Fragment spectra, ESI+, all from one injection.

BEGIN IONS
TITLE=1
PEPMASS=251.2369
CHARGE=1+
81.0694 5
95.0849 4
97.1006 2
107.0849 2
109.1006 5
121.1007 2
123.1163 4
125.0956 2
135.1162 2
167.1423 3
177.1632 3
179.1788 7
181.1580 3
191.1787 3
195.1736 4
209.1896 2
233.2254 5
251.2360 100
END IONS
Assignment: Ion C17H31O+, likely [M+H]+ of C17H30O; structure open. RT 10.5 min.
Possible structures for C17H30O [M+H]+ (probability): 0.26 5,5-dimethyl-3-nonylcyclohex-2-en-1-one, CCCCCCCCCC1=CC(=O)CC(C)(C)C1 | 0.74 not listed
Annotated peaks: 81.0694 C6H9+ | 95.0849 C7H11+ | 97.1006 C7H13+ | 107.0849 C8H11+ | 109.1006 C8H13+ | 121.1007 C9H13+ | 123.1163 C9H15+ | 125.0956 C8H13O+ | 135.1162 C10H15+ | 167.1423 C11H19O+ | 177.1632 C13H21+ | 179.1788 C13H23+ | 181.1580 C12H21O+ | 191.1787 C14H23+ | 195.1736 C13H23O+ | 209.1896 C14H25O+ | 233.2254 C17H29+ | 251.2360 precursor

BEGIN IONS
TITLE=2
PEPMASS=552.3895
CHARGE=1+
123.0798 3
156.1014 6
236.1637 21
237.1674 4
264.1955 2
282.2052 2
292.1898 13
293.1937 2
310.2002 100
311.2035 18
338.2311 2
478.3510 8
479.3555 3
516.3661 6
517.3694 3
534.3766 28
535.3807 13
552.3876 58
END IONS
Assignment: Ion formula probably C31H54NO7+. RT 7.7 min.
Annotated peaks: 156.1014 C8H14NO2+ | 236.1637 C14H22NO2+ | 292.1898 C17H26NO3+ | 310.2002 C17H28NO4+ | 478.3510 C28H48NO5+ | 516.3661 C31H50NO5+ | 534.3766 C31H52NO6+ | 552.3876 precursor

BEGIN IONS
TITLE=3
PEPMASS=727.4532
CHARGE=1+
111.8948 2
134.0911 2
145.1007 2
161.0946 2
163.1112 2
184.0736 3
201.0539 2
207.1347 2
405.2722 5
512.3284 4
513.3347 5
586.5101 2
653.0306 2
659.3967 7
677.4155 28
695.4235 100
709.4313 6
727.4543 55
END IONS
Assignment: Unknown. RT 8.5 min.

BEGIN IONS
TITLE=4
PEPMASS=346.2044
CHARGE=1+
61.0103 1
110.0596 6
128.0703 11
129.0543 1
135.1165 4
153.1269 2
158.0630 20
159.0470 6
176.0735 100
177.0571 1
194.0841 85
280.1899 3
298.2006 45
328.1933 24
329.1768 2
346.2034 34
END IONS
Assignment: Ion formula probably C17H32NO4S+. RT 7.1 min.
Annotated peaks: 110.0596 C6H8NO+ | 128.0703 C6H10NO2+ | 135.1165 C10H15+ | 158.0630 C7H12NOS+ | 159.0470 C7H11O2S+ | 176.0735 C7H14NO2S+ | 194.0841 C7H16NO3S+ | 298.2006 C16H28NO4+ | 328.1933 C17H30NO3S+ | 346.2034 precursor

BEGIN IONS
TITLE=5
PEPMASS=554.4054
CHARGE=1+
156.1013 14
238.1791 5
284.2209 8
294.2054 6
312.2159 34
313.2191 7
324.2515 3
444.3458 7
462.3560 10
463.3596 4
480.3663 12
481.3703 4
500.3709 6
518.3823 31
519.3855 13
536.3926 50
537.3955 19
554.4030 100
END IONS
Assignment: Ion C31H56NO7+, likely [M+H]+ of C31H55NO7; structure open. RT 7.2 min.
Annotated peaks: 156.1013 C8H14NO2+ | 238.1791 C14H24NO2+ | 284.2209 C16H30NO3+ | 294.2054 C17H28NO3+ | 312.2159 C17H30NO4+ | 324.2515 C19H34NO3+ | 444.3458 C28H46NO3+ | 462.3560 C28H48NO4+ | 480.3663 C28H50NO5+ | 500.3709 C31H50NO4+ | 518.3823 C31H52NO5+ | 536.3926 C31H54NO6+ | 554.4030 precursor

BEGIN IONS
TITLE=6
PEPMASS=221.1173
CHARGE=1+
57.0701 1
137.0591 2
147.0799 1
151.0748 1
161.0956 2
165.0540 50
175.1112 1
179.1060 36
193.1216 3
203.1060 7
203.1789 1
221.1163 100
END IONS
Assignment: Composition C13H17O3+; not identified further. RT 9.5 min.
Annotated peaks: 137.0591 C8H9O2+ | 165.0540 C9H9O3+ | 179.1060 C11H15O2+ | 193.1216 C12H17O2+ | 203.1060 C13H15O2+ | 221.1163 precursor

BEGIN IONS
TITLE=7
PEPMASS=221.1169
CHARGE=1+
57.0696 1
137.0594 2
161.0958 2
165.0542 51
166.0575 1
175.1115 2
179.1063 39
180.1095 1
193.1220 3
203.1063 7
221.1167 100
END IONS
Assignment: Composition C13H17O3+; not identified further. RT 9.4 min.
Annotated peaks: 161.0958 C11H13O+ | 165.0542 C9H9O3+ | 179.1063 C11H15O2+ | 193.1220 C12H17O2+ | 203.1063 C13H15O2+ | 221.1167 precursor

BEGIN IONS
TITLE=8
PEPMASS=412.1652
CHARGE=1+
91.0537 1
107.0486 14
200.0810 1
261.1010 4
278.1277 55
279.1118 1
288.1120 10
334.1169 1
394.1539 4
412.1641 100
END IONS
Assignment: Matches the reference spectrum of Coelenteramide. Formula C25H21N3O3, ion [M+H]+, structure O=C(Cc1ccc(O)cc1)Nc1ncc(-c2ccc(O)cc2)nc1Cc1ccccc1. Stereochemistry is not determined. Compound class: Benzene and substituted derivatives. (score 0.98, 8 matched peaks). RT 6.9 min.
Annotated peaks: 91.0537 C7H7+ benzyl/tropylium | 107.0486 C7H7O+ hydroxybenzyl | 200.0810 C11H10N3O+ | 261.1010 C17H13N2O+ | 278.1277 C17H16N3O+ | 279.1118 C17H15N2O2+ | 288.1120 C18H14N3O+ | 334.1169 C19H16N3O3+ | 394.1539 C25H20N3O2+ | 412.1641 precursor

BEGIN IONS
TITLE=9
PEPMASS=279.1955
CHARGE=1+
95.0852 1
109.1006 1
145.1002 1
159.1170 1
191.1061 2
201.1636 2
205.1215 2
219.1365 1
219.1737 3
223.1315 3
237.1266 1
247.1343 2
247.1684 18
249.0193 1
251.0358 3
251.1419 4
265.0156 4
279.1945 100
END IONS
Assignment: Composition C17H27O3+; not identified further. RT 9.4 min.
Annotated peaks: 95.0852 C7H11+ | 109.1006 C8H13+ | 145.1002 C11H13+ | 159.1170 C12H15+ | 191.1061 C12H15O2+ | 201.1636 C15H21+ | 205.1215 C13H17O2+ | 219.1365 C14H19O2+ | 219.1737 C15H23O+ | 223.1315 C13H19O3+ | 247.1684 C16H23O2+ | 279.1945 precursor

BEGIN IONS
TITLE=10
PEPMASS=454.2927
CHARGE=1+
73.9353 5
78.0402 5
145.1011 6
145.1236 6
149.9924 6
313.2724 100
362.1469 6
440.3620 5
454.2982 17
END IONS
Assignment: [M+H]+ of LPE 16:0, C21H44NO7P (rule-based lipid annotation). RT 9.3 min.
Annotated peaks: 145.1011 C11H13+ | 313.2724 C19H37O3+

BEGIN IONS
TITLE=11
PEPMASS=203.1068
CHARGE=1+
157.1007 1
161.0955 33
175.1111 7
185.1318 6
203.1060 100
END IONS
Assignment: Composition C13H15O2+; not identified further. RT 9.5 min.
Annotated peaks: 161.0955 C11H13O+ | 175.1111 C12H15O+ | 203.1060 precursor

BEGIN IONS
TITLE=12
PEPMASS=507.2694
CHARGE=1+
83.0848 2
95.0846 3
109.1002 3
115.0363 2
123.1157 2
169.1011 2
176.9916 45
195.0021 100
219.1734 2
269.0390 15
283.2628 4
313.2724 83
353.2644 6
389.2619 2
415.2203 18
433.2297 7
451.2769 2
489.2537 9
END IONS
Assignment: Lipid LPG 16:0 (C22H45O9P, [M+Na]+); chains and positions are not fixed. RT 10.5 min.
Annotated peaks: 176.9916 C3H7NaO5P+ | 195.0021 C3H9NaO6P+ | 269.0390 C6H15NaO8P+ | 313.2724 C19H37O3+ | 353.2644 C19H38NaO4+ | 415.2203 C19H37NaO6P+ | 433.2297 C19H39NaO7P+

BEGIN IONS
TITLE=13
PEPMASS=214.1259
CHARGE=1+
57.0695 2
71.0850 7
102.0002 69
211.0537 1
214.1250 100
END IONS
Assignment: [M+H]+ of C11H19NOS: Octhilinone, CCCCCCCCn1sccc1=O. RT 8.3 min.
Possible structures for C11H19NOS [M+H]+ (probability): 0.97 Octhilinone, CCCCCCCCn1sccc1=O | 0.03 not listed
Annotated peaks: 71.0850 C5H11+ | 102.0002 C3H4NOS+ | 214.1250 precursor

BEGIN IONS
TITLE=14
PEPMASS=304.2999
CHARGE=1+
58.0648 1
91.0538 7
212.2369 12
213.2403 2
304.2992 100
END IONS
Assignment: [M]+ of C21H38N: Benzododecinium, CCCCCCCCCCCC[N+](C)(C)Cc1ccccc1, or an isomer much like it. Likely class: Benzene and substituted derivatives. RT 8.7 min.
Possible structures for C21H38N [M]+ (probability): 0.96 Benzododecinium, CCCCCCCCCCCC[N+](C)(C)Cc1ccccc1 | 0.04 not listed
Annotated peaks: 58.0648 C3H8N+ | 91.0538 C7H7+ | 212.2369 C14H30N+ | 304.2992 precursor

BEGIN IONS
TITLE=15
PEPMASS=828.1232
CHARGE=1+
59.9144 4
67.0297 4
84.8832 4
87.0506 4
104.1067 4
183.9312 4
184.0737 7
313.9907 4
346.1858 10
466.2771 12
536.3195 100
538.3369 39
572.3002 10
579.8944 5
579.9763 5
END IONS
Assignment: Not annotated. RT 8.3 min.

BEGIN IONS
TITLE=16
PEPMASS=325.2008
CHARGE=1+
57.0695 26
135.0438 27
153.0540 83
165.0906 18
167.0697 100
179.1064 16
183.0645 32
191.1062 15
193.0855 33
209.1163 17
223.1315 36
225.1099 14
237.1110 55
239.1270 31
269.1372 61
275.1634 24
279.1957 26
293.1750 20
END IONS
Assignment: Composition C18H29O5+; not identified further. RT 8.8 min.
Annotated peaks: 57.0695 C4H9+ | 135.0438 C8H7O2+ | 153.0540 C8H9O3+ | 165.0906 C10H13O2+ | 167.0697 C9H11O3+ | 179.1064 C11H15O2+ | 183.0645 C9H11O4+ | 191.1062 C12H15O2+ | 193.0855 C11H13O3+ | 209.1163 C12H17O3+ | 223.1315 C13H19O3+ | 237.1110 C13H17O4+ | 239.1270 C13H19O4+ | 269.1372 C14H21O5+ | 275.1634 C17H23O3+

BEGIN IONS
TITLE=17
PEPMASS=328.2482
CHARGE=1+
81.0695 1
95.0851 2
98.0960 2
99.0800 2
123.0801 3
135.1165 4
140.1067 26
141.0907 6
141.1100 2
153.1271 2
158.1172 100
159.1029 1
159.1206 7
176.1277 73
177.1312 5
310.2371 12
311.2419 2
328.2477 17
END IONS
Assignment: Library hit: CC(C)CC1NC(=O)CCCCCCCC(C)OC(=O)CC1O; C18H33NO4; [M+H]+. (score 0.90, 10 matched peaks). RT 7.8 min.
Annotated peaks: 123.0801 C8H11O+ | 135.1165 C10H15+ | 140.1067 C8H14NO+ | 158.1172 C8H16NO2+ | 176.1277 C8H18NO3+ | 310.2371 C18H32NO3+ | 328.2477 precursor

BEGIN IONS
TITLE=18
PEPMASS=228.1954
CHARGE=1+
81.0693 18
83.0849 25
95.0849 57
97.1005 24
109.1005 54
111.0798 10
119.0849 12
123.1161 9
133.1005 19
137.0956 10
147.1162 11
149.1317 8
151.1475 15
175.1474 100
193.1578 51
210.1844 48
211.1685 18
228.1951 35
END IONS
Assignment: Composition C13H26NO2+; not identified further. Likely class: Fatty Acyls. RT 10.8 min.
Annotated peaks: 81.0693 C6H9+ | 83.0849 C6H11+ | 95.0849 C7H11+ | 97.1005 C7H13+ | 109.1005 C8H13+ | 111.0798 C7H11O+ | 119.0849 C9H11+ | 123.1161 C9H15+ | 133.1005 C10H13+ | 147.1162 C11H15+ | 149.1317 C11H17+ | 151.1475 C11H19+ | 175.1474 C13H19+ | 193.1578 C13H21O+ | 210.1844 C13H24NO+ | 211.1685 C13H23O2+ | 228.1951 precursor

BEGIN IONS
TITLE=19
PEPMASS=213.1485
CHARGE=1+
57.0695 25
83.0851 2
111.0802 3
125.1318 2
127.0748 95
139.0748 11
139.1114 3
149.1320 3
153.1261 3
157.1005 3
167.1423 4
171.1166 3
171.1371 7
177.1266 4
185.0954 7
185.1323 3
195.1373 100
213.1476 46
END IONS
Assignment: Composition C12H21O3+; not identified further. RT 7.6 min.
Annotated peaks: 57.0695 C4H9+ | 127.0748 C7H11O2+ | 139.0748 C8H11O2+ | 171.1371 C10H19O2+ | 195.1373 C12H19O2+ | 213.1476 precursor

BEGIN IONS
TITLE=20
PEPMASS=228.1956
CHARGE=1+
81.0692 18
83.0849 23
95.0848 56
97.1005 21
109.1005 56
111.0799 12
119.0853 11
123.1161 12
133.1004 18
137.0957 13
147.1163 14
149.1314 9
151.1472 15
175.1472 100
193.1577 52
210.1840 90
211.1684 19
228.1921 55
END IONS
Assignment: Composition C13H26NO2+; not identified further. Likely class: Fatty Acyls. RT 10.8 min.
Annotated peaks: 81.0692 C6H9+ | 83.0849 C6H11+ | 95.0848 C7H11+ | 97.1005 C7H13+ | 109.1005 C8H13+ | 111.0799 C7H11O+ | 119.0853 C9H11+ | 123.1161 C9H15+ | 133.1004 C10H13+ | 147.1163 C11H15+ | 149.1314 C11H17+ | 151.1472 C11H19+ | 175.1472 C13H19+ | 193.1577 C13H21O+ | 210.1840 C13H24NO+ | 211.1684 C13H23O2+ | 228.1921 precursor

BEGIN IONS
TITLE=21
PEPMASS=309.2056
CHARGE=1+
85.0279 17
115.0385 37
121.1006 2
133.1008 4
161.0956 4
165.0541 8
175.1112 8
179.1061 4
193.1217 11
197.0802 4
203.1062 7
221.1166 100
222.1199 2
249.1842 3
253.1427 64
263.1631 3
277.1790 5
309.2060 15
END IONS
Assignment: Composition C18H29O4+; not identified further. RT 9.4 min.
Annotated peaks: 85.0279 C4H5O2+ | 115.0385 C5H7O3+ | 165.0541 C9H9O3+ | 175.1112 C12H15O+ | 193.1217 C12H17O2+ | 221.1166 C13H17O3+ | 253.1427 C14H21O4+ | 277.1790 C17H25O3+ | 309.2060 precursor

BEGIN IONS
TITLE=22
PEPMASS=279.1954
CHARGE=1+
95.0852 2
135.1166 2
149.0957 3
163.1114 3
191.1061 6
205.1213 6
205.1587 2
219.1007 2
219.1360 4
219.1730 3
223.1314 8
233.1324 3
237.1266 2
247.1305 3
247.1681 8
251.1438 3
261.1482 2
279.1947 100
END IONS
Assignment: Composition C17H27O3+; not identified further. RT 9.1 min.
Annotated peaks: 95.0852 C7H11+ | 135.1166 C10H15+ | 149.0957 C10H13O+ | 163.1114 C11H15O+ | 191.1061 C12H15O2+ | 205.1213 C13H17O2+ | 219.1360 C14H19O2+ | 219.1730 C15H23O+ | 223.1314 C13H19O3+ | 247.1681 C16H23O2+ | 279.1947 precursor

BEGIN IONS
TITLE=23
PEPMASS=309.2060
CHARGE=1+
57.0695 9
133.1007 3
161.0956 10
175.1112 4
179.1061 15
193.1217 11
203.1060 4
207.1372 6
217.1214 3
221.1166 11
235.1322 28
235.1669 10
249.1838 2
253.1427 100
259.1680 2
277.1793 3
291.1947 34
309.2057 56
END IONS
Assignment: Composition C18H29O4+; not identified further. RT 9.1 min.
Annotated peaks: 57.0695 C4H9+ | 161.0956 C11H13O+ | 175.1112 C12H15O+ | 179.1061 C11H15O2+ | 193.1217 C12H17O2+ | 207.1372 C13H19O2+ | 221.1166 C13H17O3+ | 235.1322 C14H19O3+ | 253.1427 C14H21O4+ | 291.1947 C18H27O3+ | 309.2057 precursor

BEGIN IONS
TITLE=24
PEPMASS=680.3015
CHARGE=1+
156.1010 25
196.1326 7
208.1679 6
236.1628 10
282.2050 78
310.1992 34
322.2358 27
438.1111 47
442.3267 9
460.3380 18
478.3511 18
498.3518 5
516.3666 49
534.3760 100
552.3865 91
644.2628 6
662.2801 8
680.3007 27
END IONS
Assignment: No annotation. RT 8.0 min.

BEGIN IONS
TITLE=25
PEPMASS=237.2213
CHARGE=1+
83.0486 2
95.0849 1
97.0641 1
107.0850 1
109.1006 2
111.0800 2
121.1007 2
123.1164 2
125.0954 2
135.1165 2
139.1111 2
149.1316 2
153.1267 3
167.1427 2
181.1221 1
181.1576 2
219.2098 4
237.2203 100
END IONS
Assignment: Composition C16H29O+; not identified further. RT 10.4 min.
Annotated peaks: 83.0486 C5H7O+ | 95.0849 C7H11+ | 97.0641 C6H9O+ | 107.0850 C8H11+ | 109.1006 C8H13+ | 111.0800 C7H11O+ | 121.1007 C9H13+ | 123.1164 C9H15+ | 125.0954 C8H13O+ | 135.1165 C10H15+ | 139.1111 C9H15O+ | 149.1316 C11H17+ | 153.1267 C10H17O+ | 167.1427 C11H19O+ | 181.1576 C12H21O+ | 219.2098 C16H27+ | 237.2203 precursor

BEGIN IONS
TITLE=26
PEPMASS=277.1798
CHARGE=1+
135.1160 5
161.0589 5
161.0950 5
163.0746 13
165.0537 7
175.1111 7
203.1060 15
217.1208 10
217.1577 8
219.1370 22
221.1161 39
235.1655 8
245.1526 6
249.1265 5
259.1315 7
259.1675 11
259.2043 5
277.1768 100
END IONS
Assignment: Composition C17H25O3+; not identified further. RT 9.5 min.
Annotated peaks: 135.1160 C10H15+ | 161.0589 C10H9O2+ | 161.0950 C11H13O+ | 163.0746 C10H11O2+ | 165.0537 C9H9O3+ | 175.1111 C12H15O+ | 203.1060 C13H15O2+ | 217.1208 C14H17O2+ | 217.1577 C15H21O+ | 219.1370 C14H19O2+ | 221.1161 C13H17O3+ | 245.1526 C16H21O2+ | 259.1675 C17H23O2+ | 277.1768 precursor

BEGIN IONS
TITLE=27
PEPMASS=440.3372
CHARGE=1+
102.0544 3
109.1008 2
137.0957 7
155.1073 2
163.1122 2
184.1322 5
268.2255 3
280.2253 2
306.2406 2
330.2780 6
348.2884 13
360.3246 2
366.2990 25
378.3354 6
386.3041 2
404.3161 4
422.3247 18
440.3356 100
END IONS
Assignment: Composition C25H46NO5+; not identified further. RT 7.0 min.
Annotated peaks: 102.0544 C4H8NO2+ | 109.1008 C8H13+ | 137.0957 C9H13O+ | 184.1322 C10H18NO2+ | 268.2255 C16H30NO2+ | 280.2253 C17H30NO2+ | 306.2406 C19H32NO2+ | 330.2780 C22H36NO+ | 348.2884 C22H38NO2+ | 360.3246 C24H42NO+ | 366.2990 C22H40NO3+ | 378.3354 C24H44NO2+ | 386.3041 C25H40NO2+ | 422.3247 C25H44NO4+ | 440.3356 precursor

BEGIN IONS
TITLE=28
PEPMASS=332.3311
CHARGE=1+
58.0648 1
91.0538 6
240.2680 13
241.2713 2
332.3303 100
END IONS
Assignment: [M]+ of C23H42N: Benzyl-dimethyl-tetradecylammonium, CCCCCCCCCCCCCC[N+](C)(C)Cc1ccccc1, or an isomer much like it. Likely class: Benzene and substituted derivatives. RT 9.2 min.
Possible structures for C23H42N [M]+ (probability): 0.97 Benzyl-dimethyl-tetradecylammonium, CCCCCCCCCCCCCC[N+](C)(C)Cc1ccccc1 | 0.03 not listed
Annotated peaks: 58.0648 C3H8N+ | 91.0538 C7H7+ | 240.2680 C16H34N+ | 332.3303 precursor

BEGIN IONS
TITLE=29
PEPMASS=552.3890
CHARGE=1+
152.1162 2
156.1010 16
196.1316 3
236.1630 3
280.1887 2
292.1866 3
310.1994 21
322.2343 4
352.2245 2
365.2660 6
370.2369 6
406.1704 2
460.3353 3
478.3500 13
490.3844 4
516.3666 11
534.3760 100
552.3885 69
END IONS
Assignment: Ion formula probably C31H54NO7+. RT 8.1 min.
Annotated peaks: 156.1010 C8H14NO2+ | 310.1994 C17H28NO4+ | 365.2660 C22H37O4+ | 478.3500 C28H48NO5+ | 516.3666 C31H50NO5+ | 534.3760 C31H52NO6+ | 552.3885 precursor

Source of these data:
Source given for the study: environmental samples
Mass spectrometer: LTQ Orbitrap Elite
Material: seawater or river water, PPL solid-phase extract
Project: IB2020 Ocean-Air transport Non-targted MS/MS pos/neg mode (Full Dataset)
